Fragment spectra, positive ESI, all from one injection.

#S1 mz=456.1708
[97.0291: 73 C5H5O2+ / 130.0504: 82 C5H8NO3+ / 238.0718: 100 C11H12NO5+ / 256.0818: 42 / 275.0557: 42 / 284.0616: 65 C8H14NO10+ / 293.0665: 43 C14H13O7+ / 302.0726: 37 C8H16NO11+ / 369.0621: 53 / 441.0836: 67]
Result: Composition C17H30NO13+; not identified further. Confidence 0.99. Retention time: 167 s.

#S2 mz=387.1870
[70.0659: 8 C4H8N+ / 116.0712: 12 C5H10NO2+ / 194.0928: 4 C9H12N3O2+ / 224.1040: 2 / 254.1141: 17 C11H16N3O4+ / 272.1248: 80 C11H18N3O5+ / 324.1566: 5 C15H22N3O5+ / 342.1662: 7 C15H24N3O6+ / 369.1776: 7 C16H25N4O6+ / 387.1887: 100 precursor]
Result: Ion C16H27N4O7+, likely [M+H]+ of C16H26N4O7; structure open. Class: Carboxylic acids and derivatives. Confidence 0.88. Retention time: 170 s.

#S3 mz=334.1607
[70.0659: 46 C4H8N+ / 72.0816: 100 C4H10N+ / 81.0341: 28 C5H5O+ / 102.0557: 27 C4H8NO2+ / 130.0503: 86 C5H8NO3+ / 166.0535: 37 C11H6N2+• / 201.1238: 88 C9H17N2O3+ / 217.0826: 37 C8H13N2O5+ / 237.0914: 28 / 316.1405: 27]
Result: Ion C13H24N3O7+, likely [M+H]+ of C13H23N3O7; structure open. Confidence 0.99. Retention time: 170 s.

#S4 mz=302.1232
[70.0659: 19 C4H8N+ / 122.0605: 73 C7H8NO+ / 128.0711: 35 C6H10NO2+ / 138.0918: 18 C8H12NO+ / 140.0348: 22 C6H6NO3+ / 140.0710: 100 C7H10NO2+ / 256.1300: 25 / 257.1131: 18 / 284.1149: 31 C13H18NO6+ / 284.1508: 15]
Result: Ion C13H20NO7+, likely [M+H]+ of C13H19NO7; structure open. Confidence 0.86. Retention time: 170 s.

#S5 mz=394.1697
[72.0816: 13 C4H10N+ / 73.0292: 17 C3H5O2+ / 118.0869: 18 C5H12NO2+ / 130.0868: 12 C6H12NO2+ / 196.0973: 12 C10H14NO3+ / 216.1237: 29 C10H18NO4+ / 234.1344: 11 C10H20NO5+ / 244.1188: 46 C11H18NO5+ / 262.1292: 100 C11H20NO6+ / 376.1636: 17]
Result: Composition C16H28NO10+; not identified further. Confidence 1.00. Retention time: 171 s.

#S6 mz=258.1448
[84.0450: 20 C4H6NO+ / 108.0449: 4 / 126.0554: 15 C6H8NO2+ / 130.0500: 100 C5H8NO3+]
Result: Composition C11H20N3O4+; not identified further. Confidence 0.94. Retention time: 171 s.

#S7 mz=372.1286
[70.0660: 16 C4H8N+ / 73.0292: 14 C3H5O2+ / 169.0977: 13 / 210.0772: 21 C10H12NO4+ / 222.0766: 27 C11H12NO4+ / 240.0871: 100 C11H14NO5+ / 326.1256: 14 C15H20NO7+ / 336.1085: 26 C16H18NO7+ / 354.1188: 47 C16H20NO8+ / 372.1319: 50 precursor]
Result: Ion C16H22NO9+, likely [M+H]+ of C16H21NO9; structure open. Confidence 0.85. Retention time: 171 s.

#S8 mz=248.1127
[86.0608: 92 C4H8NO+ / 98.0607: 31 C5H8NO+ / 128.0712: 100 C6H10NO2+ / 152.0710: 37 C8H10NO2+ / 182.0816: 20 C9H12NO3+ / 194.0820: 19 C10H12NO3+ / 200.0922: 55 C9H14NO4+ / 212.0928: 20 C10H14NO4+ / 230.1392: 23 / 248.1151: 22 precursor]
Result: Composition C10H18NO6+; not identified further. Confidence 0.99. Retention time: 172 s.

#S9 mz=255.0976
[84.0451: 5 C4H6NO+ / 97.0290: 100 C5H5O2+ / 114.0555: 7 C5H8NO2+ / 127.0394: 7 C6H7O3+ / 130.0502: 14 C5H8NO3+ / 142.0502: 17 C6H8NO3+ / 180.0659: 4 / 192.0659: 7 C10H10NO3+ / 226.0716: 7 C10H12NO5+ / 238.0715: 10 C11H12NO5+]
Result: Composition C11H15N2O5+; not identified further. Confidence 0.99. Retention time: 172 s.

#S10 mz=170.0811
[84.0452: 6 C4H6NO+ / 114.0556: 3 / 130.0504: 10 C5H8NO3+ / 134.0605: 6 C8H8NO+ / 142.0503: 3 / 152.0710: 100 C8H10NO2+ / 156.0773: 5 / 170.0816: 49 precursor]
Result: Composition C8H12NO3+; not identified further. Confidence 1.00. Retention time: 173 s.

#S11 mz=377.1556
[88.0399: 44 C3H6NO2+ / 111.0446: 29 C6H7O2+ / 128.0715: 37 C6H10NO2+ / 136.0762: 53 C8H10NO+ / 215.1064: 38 / 245.1138: 100 C10H17N2O5+ / 283.0926: 30 / 311.1247: 34 C14H19N2O6+ / 359.1478: 50 C15H23N2O8+ / 377.1588: 64 precursor]
Result: Best ion formula, uncertain: C15H25N2O9+. Confidence 0.72. Retention time: 173 s.

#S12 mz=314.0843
[152.0324: 3 / 224.0538: 12 C8H11NNaO5+ / 278.0639: 5 / 296.0750: 80 C11H15NNaO7+ / 314.0858: 100 precursor]
Result: Composition C11H17NNaO8+; not identified further. Confidence 0.99. Retention time: 175 s.

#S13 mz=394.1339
[72.0816: 11 / 73.0292: 19 C3H5O2+ / 118.0869: 16 / 130.0504: 12 / 130.0867: 12 / 216.1238: 31 C10H18NO4+ / 234.1343: 11 C10H20NO5+ / 244.1187: 49 C11H18NO5+ / 262.1291: 100 C11H20NO6+ / 376.1627: 19]
Result: Level 4: C15H24NO11+. Retention time: 177 s.

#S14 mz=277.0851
[84.0451: 19 C4H6NO+ / 102.0557: 6 C4H8NO2+ / 130.0504: 23 C5H8NO3+ / 130.0867: 50 C6H12NO2+ / 148.0609: 5 C5H10NO4+ / 166.0536: 15 C5H12NO3S+ / 167.0820: 14 C8H11N2O2+ / 195.0769: 22 C9H11N2O3+ / 213.0876: 100 C9H13N2O4+ / 277.0875: 5 precursor]
Result: Composition C10H17N2O5S+; not identified further. Class: Carboxylic acids and derivatives. Confidence 1.00. Retention time: 178 s.

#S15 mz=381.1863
[72.0816: 23 C4H10N+ / 84.0452: 15 C4H6NO+ / 130.0504: 100 C5H8NO3+ / 150.0918: 11 C9H12NO+ / 216.1239: 11 C10H18NO4+ / 231.1349: 10 C10H19N2O4+ / 234.1347: 11 C10H20NO5+ / 297.1456: 70 C14H21N2O5+ / 327.1562: 12 C15H23N2O6+ / 345.1665: 17 C15H25N2O7+]
Result: Ion C15H29N2O9+, likely [M+H]+ of C15H28N2O9; structure open. Class: Carboxylic acids and derivatives. Confidence 0.98. Retention time: 178 s.

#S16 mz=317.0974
[114.0556: 8 C5H8NO2+ / 130.0504: 12 C5H8NO3+ / 142.0504: 100 C6H8NO3+ / 142.0865: 12 C7H12NO2+ / 170.0453: 26 C7H8NO4+ / 182.0816: 9 C9H12NO3+ / 188.0560: 32 C7H10NO5+ / 200.0923: 13 C9H14NO4+ / 271.1292: 16 / 299.1257: 18]
Result: Ion C12H17N2O8+, likely [M+H]+ of C12H16N2O8; structure open. Confidence 0.76. Retention time: 179 s.

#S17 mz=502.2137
[70.0660: 57 C4H8N+ / 110.0718: 20 C5H8N3+ / 156.0775: 100 C6H10N3O2+ / 199.1084: 29 C9H15N2O3+ / 227.1039: 30 C10H15N2O4+ / 258.1089: 44 C10H16N3O5+ / 259.0925: 27 C8H13N5O5+• / 265.1556: 32 C14H21N2O3+ / 273.0674: 30 C17H9N2O2+ / 318.1305: 29 C12H20N3O7+]
Result: Ion C20H32N5O10+, likely [M+H]+ of C20H31N5O10; structure open. Confidence 0.95. Retention time: 179 s.

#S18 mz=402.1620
[85.0291: 58 C4H5O2+ / 97.0291: 50 C5H5O2+ / 109.0292: 46 C6H5O2+ / 127.0395: 100 C6H7O3+ / 145.0502: 48 C6H9O4+ / 187.0603: 95 C8H11O5+ / 192.0663: 44 C10H10NO3+ / 205.0713: 82 C8H13O6+ / 259.0932: 42 / 384.1312: 43]
Result: Composition C14H28NO12+; not identified further. Confidence 0.91. Retention time: 181 s.

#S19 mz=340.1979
[86.0972: 9 C5H12N+ / 110.0719: 20 C5H8N3+ / 156.0772: 100 C6H10N3O2+ / 157.1340: 19 C8H17N2O+ / 269.1616: 5 C12H21N4O3+ / 340.1997: 3 precursor]
Result: Ion C15H26N5O4+, likely [M+H]+ of C15H25N5O4; structure open. Class: Polypeptides. Confidence 0.95. Retention time: 182 s.
Candidates for C15H25N5O4 [M+H]+, with the chance of each: CCC(C)C(NC(=O)C(C)N)C(=O)NC(Cc1cnc[nH]1)C(=O)O 0.46; CC(C)CC(NC(=O)C(C)N)C(=O)NC(Cc1cnc[nH]1)C(=O)O 0.05; something else 0.49

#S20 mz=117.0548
[57.0344: 100 C3H5O+ / 61.0293: 18 C2H5O2+ / 69.0343: 5 C4H5O+ / 71.0497: 3 / 71.0692: 4 / 72.0817: 27 / 117.0552: 28 precursor]
Result: Ion C5H9O3+, likely [M+H]+ of C5H8O3; structure open. Confidence 0.75. Retention time: 182 s.

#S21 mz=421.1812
[84.0453: 14 C4H6NO+ / 213.1245: 13 C10H17N2O3+ / 241.0826: 16 C10H13N2O5+ / 259.0926: 13 C10H15N2O6+ / 259.1297: 13 C11H19N2O5+ / 271.1300: 14 C12H19N2O5+ / 305.1502: 19 C16H21N2O4+ / 337.1400: 100 C16H21N2O6+ / 367.1528: 15 C17H23N2O7+ / 421.1826: 27 precursor]
Result: Ion C17H29N2O10+, likely [M+H]+ of C17H28N2O10; structure open. Confidence 0.84. Retention time: 183 s.

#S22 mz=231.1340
[123.0922: 40 C7H11N2+ / 195.1133: 9 C10H15N2O2+ / 213.1239: 100 C10H17N2O3+ / 231.1349: 25 precursor]
Result: Ion C10H19N2O4+, likely [M+H]+ of C10H18N2O4; structure open. Confidence 0.85. Retention time: 185 s.

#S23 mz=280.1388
[118.0868: 22 C5H12NO2+ / 130.0867: 24 C6H12NO2+ / 177.0553: 32 C10H9O3+ / 196.0975: 24 C10H14NO3+ / 212.0925: 100 C10H14NO4+ / 216.1239: 49 C10H18NO4+ / 244.1189: 60 C11H18NO5+ / 262.0942: 42 / 262.1288: 97 C11H20NO6+ / 263.1139: 22 C11H19O7+]
Result: Composition C11H22NO7+; not identified further. Class: Carboxylic acids and derivatives. Confidence 1.00. Retention time: 185 s.

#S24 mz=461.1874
[70.0659: 100 C4H8N+ / 148.0611: 17 C5H10NO4+ / 157.0977: 28 C7H13N2O2+ / 167.0821: 22 C8H11N2O2+ / 185.0923: 25 C8H13N2O3+ / 189.0877: 15 C7H13N2O4+ / 217.0819: 34 C8H13N2O5+ / 259.0927: 32 C10H15N2O6+ / 296.1248: 16 C13H18N3O5+ / 443.1812: 18]
Result: Ion C18H29N4O10+, likely [M+H]+ of C18H28N4O10; structure open. Confidence 0.99. Retention time: 186 s.

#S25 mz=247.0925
[69.0343: 45 C4H5O+ / 72.0816: 77 C4H10N+ / 84.0452: 59 C4H6NO+ / 97.0292: 47 C5H5O2+ / 102.0557: 72 C4H8NO2+ / 130.0504: 84 C5H8NO3+ / 144.1024: 47 C7H14NO2+ / 148.0610: 100 C5H10NO4+ / 199.0189: 55 / 201.1243: 46]
Result: Ion C9H15N2O6+, likely [M+H]+ of C9H14N2O6; structure open. Class: Carboxylic acids and derivatives. Confidence 0.95. Retention time: 187 s.

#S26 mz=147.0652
[57.0344: 100 C3H5O+ / 61.0294: 6 C2H5O2+ / 69.0344: 17 C4H5O+ / 75.0449: 56 C3H7O2+ / 84.0452: 18 / 87.0449: 11 C4H7O2+ / 99.0447: 4 C5H7O2+ / 102.0557: 7 / 130.0505: 8 / 147.0662: 38 precursor]
Result: Composition C6H11O4+; not identified further. Confidence 1.00. Retention time: 187 s.

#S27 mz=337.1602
[72.0816: 23 C4H10N+ / 130.0503: 15 C5H8NO3+ / 150.0918: 12 C9H12NO+ / 154.0504: 14 C7H8NO3+ / 175.1084: 21 C7H15N2O3+ / 216.1236: 13 C10H18NO4+ / 253.1188: 100 C12H17N2O4+ / 265.0602: 12 / 283.1299: 26 C13H19N2O5+ / 301.1406: 28 C13H21N2O6+]
Result: Ion C13H25N2O8+, likely [M+H]+ of C13H24N2O8; structure open. Class: Carboxylic acids and derivatives. Confidence 0.99. Retention time: 187 s.

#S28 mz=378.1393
[88.0400: 100 C3H6NO2+ / 110.0720: 39 / 111.0447: 60 C6H7O2+ / 136.0764: 50 C8H10NO+ / 234.0986: 39 C9H16NO6+ / 275.9934: 62 / 290.1354: 74 / 298.1301: 65 C14H20NO6+ / 360.1219: 53 / 378.1390: 77 precursor]
Result: Composition C15H24NO10+; not identified further. Confidence 0.97. Retention time: 188 s.

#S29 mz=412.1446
[73.0292: 14 C3H5O2+ / 97.0294: 6 C5H5O2+ / 118.0868: 8 C5H12NO2+ / 130.0868: 12 C6H12NO2+ / 216.1237: 22 C10H18NO4+ / 234.1344: 9 C10H20NO5+ / 244.1189: 56 C11H18NO5+ / 262.1293: 100 C11H20NO6+ / 376.1640: 9 / 394.1737: 16]
Result: Best ion formula, uncertain: C15H26NO12+. Confidence 0.51. Retention time: 189 s.

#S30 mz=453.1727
[110.0719: 100 C5H8N3+ / 156.0774: 11 C6H10N3O2+ / 195.0901: 6 / 213.0992: 55 C8H13N4O3+ / 221.1046: 6 C10H13N4O2+ / 249.0992: 9 C11H13N4O3+ / 350.1467: 20 C15H20N5O5+ / 378.1418: 20 C16H20N5O6+ / 435.1637: 6 C18H23N6O7+ / 453.1745: 31 precursor]
Result: Ion C18H25N6O8+, likely [M+H]+ of C18H24N6O8; structure open. Class: Polypeptides. Confidence 0.93. Retention time: 190 s.
Candidates, with the chance of each: O=C(O)CCC(NC(=O)C1CCC(=O)N1)C(=O)NC(Cc1cnc[nH]1)C(=O)NCC(=O)O as [M+H]+ (in silico) 0.17; NC(CCC(=O)O)C(=O)NC(CCC(=O)O)C(=O)NC(Cc1cnc[nH]1)C(=O)NCC(=O)O as [M+H-H2O]+ (in silico) 0.03; something else 0.80

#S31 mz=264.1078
[84.0452: 29 C4H6NO+ / 97.0291: 15 C5H5O2+ / 108.0451: 15 C6H6NO+ / 126.0556: 100 C6H8NO2+ / 168.0661: 63 C8H10NO3+ / 174.1033: 42 / 200.0826: 15 / 202.0980: 19 / 246.0895: 34 / 246.1340: 15]
Result: Ion C10H18NO7+, likely [M+H]+ of C10H17NO7; structure open. Confidence 0.91. Retention time: 190 s.

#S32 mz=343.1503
[70.0660: 19 C4H8N+ / 73.0294: 15 C3H5O2+ / 85.0293: 23 C4H5O2+ / 97.0292: 25 C5H5O2+ / 182.0816: 52 C9H12NO3+ / 242.9986: 18 / 307.1303: 18 C15H19N2O5+ / 325.1433: 24 / 326.1258: 31 C15H20NO7+ / 343.1530: 100 precursor]
Result: Composition C15H23N2O7+; not identified further. Confidence 0.99. Retention time: 191 s.

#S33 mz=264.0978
[84.0452: 26 C4H6NO+ / 108.0451: 13 C6H6NO+ / 126.0556: 100 C6H8NO2+ / 168.0662: 66 C8H10NO3+ / 174.1033: 48 C10H12N3+ / 200.0821: 20 C11H10N3O+ / 202.0984: 19 C11H12N3O+ / 228.1240: 16 / 246.0888: 41 C12H12N3O3+ / 246.1338: 14]
Result: Best ion formula, uncertain: C12H14N3O4+. Confidence 0.82. Retention time: 191 s.

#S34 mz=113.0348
[68.0503: 3 / 70.0296: 29 C3H4NO+ / 95.0247: 2 C4H3N2O+ / 96.0087: 16 C4H2NO2+ / 113.0351: 100 precursor]
Result: Composition C4H5N2O2+; not identified further. Class: Diazines. Confidence 1.00. Retention time: 194 s.

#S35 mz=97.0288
[53.0031: 1 C3HO+ / 69.0343: 22 C4H5O+ / 70.0659: 2 / 71.0136: 3 C3H3O2+ / 97.0291: 100 precursor]
Result: Composition C5H5O2+; not identified further. Possibly formed in the source. Confidence 0.98. Retention time: 194 s.

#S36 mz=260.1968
[81.0343: 20 C5H5O+ / 84.0815: 100 C5H10N+ / 98.9848: 29 / 126.0555: 22 C6H8NO2+ / 129.1027: 23 C6H13N2O+ / 147.1132: 19 C6H15N2O2+ / 224.0925: 19 / 242.1023: 28 / 243.1710: 18 C12H23N2O3+ / 260.1957: 17 precursor]
Result: Ion C12H26N3O3+, likely [M+H]+ of C12H25N3O3; structure open. Class: Carboxylic acids and derivatives. Confidence 0.98. Retention time: 194 s.

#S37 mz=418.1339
[70.0660: 42 C4H8N+ / 85.0293: 31 C4H5O2+ / 97.0292: 80 C5H5O2+ / 129.1028: 47 / 130.0502: 35 C5H8NO3+ / 142.0505: 32 C6H8NO3+ / 238.0721: 100 C11H12NO5+ / 256.0826: 47 C11H14NO6+ / 307.0705: 65 C14H13NO7+• / 400.1740: 59]
Result: Best ion formula, uncertain: C17H24NO11+. This ion alone may not settle the call. Confidence 0.87. Retention time: 195 s.

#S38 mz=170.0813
[81.0343: 20 C5H5O+ / 134.0605: 100 C8H8NO+ / 142.0502: 3 / 152.0710: 70 C8H10NO2+ / 170.0817: 71 precursor]
Result: Composition C8H12NO3+; not identified further. Class: Pyridines and derivatives. Confidence 1.00. Retention time: 196 s.

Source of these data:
Source given for the study: cereal vinegar sediment (food)
Acquired on: Q Exactive HF-X
Preparation in this study: 100 mg sediment extracted with 80% methanol containing 2-chlorophenylalanine, bead grinding, ultrasonication, centrifugation, 0.22 um filtration. Vanquish UHPLC, HSS T3 column, Q Exactive HF-X, positive mode, DDA HCD.
Sample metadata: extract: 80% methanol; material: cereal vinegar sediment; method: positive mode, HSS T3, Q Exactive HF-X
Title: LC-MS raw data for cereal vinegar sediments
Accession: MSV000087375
